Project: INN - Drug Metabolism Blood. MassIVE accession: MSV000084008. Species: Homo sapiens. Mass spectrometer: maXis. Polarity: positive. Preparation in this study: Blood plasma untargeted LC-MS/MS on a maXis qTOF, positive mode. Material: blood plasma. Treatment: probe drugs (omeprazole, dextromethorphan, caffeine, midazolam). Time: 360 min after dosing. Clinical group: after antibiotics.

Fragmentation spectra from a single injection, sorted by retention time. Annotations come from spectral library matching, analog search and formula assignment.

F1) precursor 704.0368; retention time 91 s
m/z=83.024 y=3
m/z=458.810 y=2
m/z=486.791 y=2
m/z=643.761 y=2
m/z=644.012 y=100 label=C17H19F2KN4O16S+•
m/z=645.012 y=18 label=C16H18F2KN5O16S+•
m/z=646.012 y=4
Assignment: Best formula C19H22F3N5O16S as [M+K]+; not identified further.

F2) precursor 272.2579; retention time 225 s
m/z=93.076 y=10
m/z=177.164 y=7 label=C13H21+ (loss of C3H13NO2)
m/z=184.161 y=10
m/z=194.862 y=7
m/z=254.250 y=86 label=C16H32NO+ (loss of H2O)
m/z=255.247 y=7
m/z=272.260 y=100 label=C16H34NO2+ (precursor)
Assignment: The ion is C16H34NO2+. Confidence 0.97.
Possible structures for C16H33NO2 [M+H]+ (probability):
3-dehydrohexadecasphinganine, CCCCCCCCCCCCCC(=O)C(N)CO (0.11)
something else (0.89)

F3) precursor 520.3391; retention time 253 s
m/z=104.108 y=31 label=C5H14NO+
m/z=105.110 y=3
m/z=125.002 y=3
m/z=166.060 y=2
m/z=184.074 y=98 label=C5H15NO4P+
m/z=185.076 y=7
m/z=337.281 y=3
m/z=481.239 y=4
m/z=502.327 y=6
m/z=503.337 y=2
m/z=520.341 y=100 label=C26H51NO7P+ (precursor)
Assignment: Lipid: LPC 18:2 (C26H50NO7P, [M+H]+). The chain is known only by its carbons and double bonds.

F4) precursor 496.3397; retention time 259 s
m/z=104.108 y=21 label=C5H14NO+
m/z=125.000 y=2
m/z=184.074 y=93 label=C5H15NO4P+
m/z=185.078 y=3
m/z=258.111 y=4 label=C8H21NO6P+
m/z=313.273 y=3
m/z=478.331 y=8 label=C24H49NO6P+ (loss of H2O)
m/z=479.336 y=3
m/z=496.340 y=100 label=C24H51NO7P+ (precursor)
Assignment: Level 3: LPC 16:0 | C24H50NO7P | [M+H]+.

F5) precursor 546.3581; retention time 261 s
m/z=86.095 y=7
m/z=104.109 y=24
m/z=105.112 y=7
m/z=166.063 y=5 label=C5H13NO3P+
m/z=167.144 y=7 label=C11H19O+
m/z=184.074 y=30 label=C5H15NO4P+
m/z=218.883 y=4
m/z=317.197 y=6
m/z=337.081 y=4
m/z=361.006 y=7
m/z=363.261 y=5
m/z=363.290 y=4 label=C23H39O3+
m/z=367.268 y=4
m/z=379.158 y=4
m/z=436.021 y=10
m/z=462.803 y=3
m/z=485.261 y=8
m/z=490.099 y=5
m/z=518.312 y=5
m/z=528.334 y=14
m/z=528.377 y=8
m/z=529.316 y=5
m/z=541.288 y=4
m/z=546.354 y=100 label=C28H53NO7P+ (precursor)
Assignment: Fragments are those of a lysophosphatidylcholine. Mass fits LPC 20:3, C28H52NO7P, as [M+H]+.

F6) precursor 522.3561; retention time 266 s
m/z=104.109 y=25
m/z=125.001 y=1
m/z=184.074 y=50 label=C5H15NO4P+
m/z=185.077 y=5
m/z=258.113 y=1
m/z=339.293 y=2
m/z=504.348 y=6 label=C26H51NO6P+ (loss of H2O)
m/z=505.351 y=2
m/z=520.336 y=1
m/z=522.356 y=100 label=C26H53NO7P+ (precursor)
Assignment: Level 3: LPC 18:1 | C26H52NO7P | [M+H]+. Double-bond position and branching are not determined.

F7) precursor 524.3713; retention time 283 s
m/z=104.108 y=24 label=C5H14NO+
m/z=105.111 y=2
m/z=125.002 y=2
m/z=184.075 y=49 label=C5H15NO4P+
m/z=185.078 y=5
m/z=258.082 y=1
m/z=258.115 y=2
m/z=341.305 y=3 label=C21H41O3+
m/z=342.311 y=1
m/z=506.361 y=8 label=C26H53NO6P+ (loss of H2O)
m/z=507.353 y=1
m/z=507.490 y=1
m/z=524.371 y=100 label=C26H55NO7P+ (precursor)
Assignment: [M+H]+ of LPC 18:0, C26H54NO7P (rule-based lipid annotation).

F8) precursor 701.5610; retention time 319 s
m/z=104.014 y=6
m/z=184.026 y=10
m/z=184.074 y=100 label=C5H15NO4P+
m/z=185.079 y=23
m/z=186.078 y=5
m/z=188.153 y=5
m/z=200.954 y=7
m/z=275.927 y=5
m/z=290.795 y=6
m/z=314.296 y=7
m/z=339.143 y=6
m/z=368.306 y=5
m/z=384.194 y=7
m/z=401.752 y=6
m/z=417.376 y=5 label=C28H49O2+
m/z=454.026 y=5
m/z=498.831 y=6
m/z=502.975 y=6
m/z=515.453 y=5
m/z=526.296 y=5
m/z=531.611 y=8
m/z=558.604 y=6
m/z=599.918 y=6
m/z=658.226 y=5
m/z=664.218 y=6
m/z=675.378 y=7
m/z=698.682 y=6
m/z=701.564 y=30 label=C39H78N2O6P+ (precursor)
Assignment: Level 3: SM 34:2;O2 | C39H77N2O6P | [M+H]+.

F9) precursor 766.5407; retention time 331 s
m/z=80.057 y=12
m/z=205.113 y=11
m/z=245.157 y=10
m/z=264.064 y=11 label=C9H15NO6P+
m/z=282.281 y=10 label=C18H36NO+
m/z=313.280 y=11
m/z=339.287 y=19
m/z=340.289 y=10
m/z=360.321 y=12
m/z=371.090 y=10 label=C16H20O8P+
m/z=381.295 y=44
m/z=405.865 y=10
m/z=406.333 y=25 label=C25H44NO3+
m/z=407.290 y=10
m/z=417.244 y=12
m/z=482.279 y=9
m/z=507.412 y=9
m/z=597.457 y=19
m/z=623.506 y=56
m/z=625.519 y=100
m/z=626.529 y=43 label=C37H73NO4P+
m/z=627.517 y=20 label=C37H72O5P+
m/z=663.245 y=10
m/z=674.022 y=11
m/z=688.395 y=11
m/z=726.042 y=11
m/z=763.563 y=17
m/z=766.541 y=15 label=C43H77NO8P+ (precursor)
Assignment: Level 3: PE 38:5 | C43H76NO8P | [M+H]+.

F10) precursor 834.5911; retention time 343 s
m/z=184.076 y=21 label=C12H10NO+
m/z=185.072 y=10
m/z=236.238 y=48 label=C16H30N+
m/z=237.243 y=19
m/z=252.274 y=8
m/z=254.246 y=9
m/z=264.270 y=58 label=C18H34N+
m/z=383.279 y=8
m/z=414.311 y=10
m/z=474.472 y=27 label=C32H60NO+
m/z=492.478 y=100 label=C32H62NO2+
m/z=493.479 y=28
m/z=494.484 y=8
m/z=508.417 y=11 label=C31H56O5+•
m/z=510.486 y=18
m/z=511.501 y=19
m/z=587.552 y=9
m/z=634.173 y=8
m/z=667.486 y=8
m/z=672.528 y=11
m/z=702.401 y=9
m/z=793.386 y=8
m/z=795.544 y=9
m/z=816.585 y=43 label=C44H82NO12+ (loss of H2O)
m/z=817.583 y=11
m/z=830.565 y=13
m/z=831.546 y=20
m/z=832.587 y=9
Assignment: C44H84NO13+; most likely C44H83NO13 as [M+H]+. No structure assigned. Class: Sphingolipids. Confidence 0.93.

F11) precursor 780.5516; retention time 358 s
m/z=144.024 y=2
m/z=178.123 y=2
m/z=184.034 y=2
m/z=184.074 y=100 label=C5H15NO4P+
m/z=281.051 y=2
m/z=623.462 y=2
m/z=663.460 y=3
m/z=747.395 y=2
m/z=769.202 y=3
m/z=777.562 y=3
m/z=778.551 y=4
m/z=778.923 y=2
m/z=780.554 y=49 label=C44H79NO8P+ (precursor)
Assignment: Lipid: PC 36:5 (C44H78NO8P, [M+H]+). Only the total of carbons and double bonds is known.

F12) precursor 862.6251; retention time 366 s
m/z=252.269 y=5 label=C17H34N+
m/z=264.268 y=54
m/z=265.273 y=10
m/z=282.280 y=8 label=C18H36NO+
m/z=490.488 y=2
m/z=502.504 y=11
m/z=503.503 y=3
m/z=504.514 y=2 label=C34H66NO+
m/z=520.510 y=100 label=C34H66NO2+
m/z=521.514 y=43
m/z=522.513 y=8
m/z=538.522 y=22 label=C34H68NO3+
m/z=539.525 y=12
m/z=682.557 y=5
m/z=701.567 y=2
m/z=844.614 y=41
m/z=845.619 y=26
m/z=846.619 y=7
m/z=862.633 y=5 label=C46H88NO13+ (precursor)
Assignment: C46H87NO13, seen as [M+H]+: Hex2Cer 18:1;O2/16:0. Double-bond positions are not determined. Belongs to dihexosylceramide.

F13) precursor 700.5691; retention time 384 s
m/z=101.073 y=7
m/z=196.995 y=7
m/z=198.867 y=12
m/z=221.101 y=8
m/z=247.243 y=8 label=C18H31+
m/z=252.266 y=10
m/z=253.727 y=8
m/z=264.270 y=100 label=C18H34N+
m/z=265.269 y=35
m/z=266.281 y=17
m/z=282.278 y=27
m/z=337.271 y=43
m/z=355.065 y=13
m/z=445.135 y=9
m/z=490.490 y=7
m/z=494.982 y=8
m/z=502.515 y=11
m/z=503.495 y=18
m/z=520.517 y=63
m/z=521.508 y=26
m/z=538.521 y=25 label=C34H68NO3+
m/z=560.949 y=8
m/z=588.972 y=9
m/z=676.631 y=8
m/z=682.569 y=77
m/z=683.563 y=48
m/z=684.592 y=12
m/z=697.429 y=7
Assignment: hexosylceramide; HexCer 18:1;O2/16:0; C40H77NO8; [M+H]+.

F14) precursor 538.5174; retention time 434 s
m/z=80.949 y=17
m/z=187.894 y=10
m/z=191.972 y=10
m/z=216.917 y=17
m/z=222.984 y=11
m/z=236.249 y=9
m/z=237.220 y=11
m/z=252.280 y=12
m/z=256.266 y=11 label=C16H34NO+
m/z=256.831 y=12
m/z=264.269 y=100 label=C18H34N+
m/z=266.857 y=16
m/z=281.300 y=11
m/z=281.849 y=11
m/z=282.280 y=42 label=C18H36NO+
m/z=284.291 y=13
m/z=347.012 y=10
m/z=353.072 y=18
m/z=360.765 y=16
m/z=371.162 y=12
m/z=372.978 y=10
m/z=391.247 y=11
m/z=453.819 y=11
m/z=475.135 y=11
m/z=477.010 y=13
m/z=489.800 y=22
m/z=520.508 y=36
m/z=536.339 y=16
Assignment: Level 3: Cer 18:1;O2/16:0 | C34H67NO3 | [M+H]+.

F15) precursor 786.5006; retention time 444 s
m/z=90.979 y=7 label=C3NaO2+
m/z=120.965 y=7
m/z=124.986 y=8
m/z=146.000 y=7 label=C4H5NO3P+
m/z=164.924 y=7
m/z=184.073 y=100
m/z=197.934 y=7
m/z=208.894 y=13
m/z=208.968 y=7
m/z=218.921 y=7
m/z=265.256 y=8
m/z=290.859 y=8
m/z=300.896 y=7
m/z=343.220 y=7
m/z=352.894 y=8
m/z=368.896 y=9
m/z=377.018 y=7
m/z=520.758 y=7
m/z=623.492 y=7
m/z=641.449 y=13
m/z=645.485 y=15
m/z=646.474 y=11
m/z=649.511 y=17
m/z=743.463 y=7 label=C41H69NaO8P+ (loss of C2H5N)
m/z=782.584 y=14
m/z=784.641 y=7
m/z=784.744 y=10
m/z=786.508 y=53 label=C43H74NNaO8P+ (precursor)
Assignment: The ion is C43H74NNaO8P+. Class: Glycerophospholipids. Another ion of the same compound would help confirm this. Confidence 0.90.
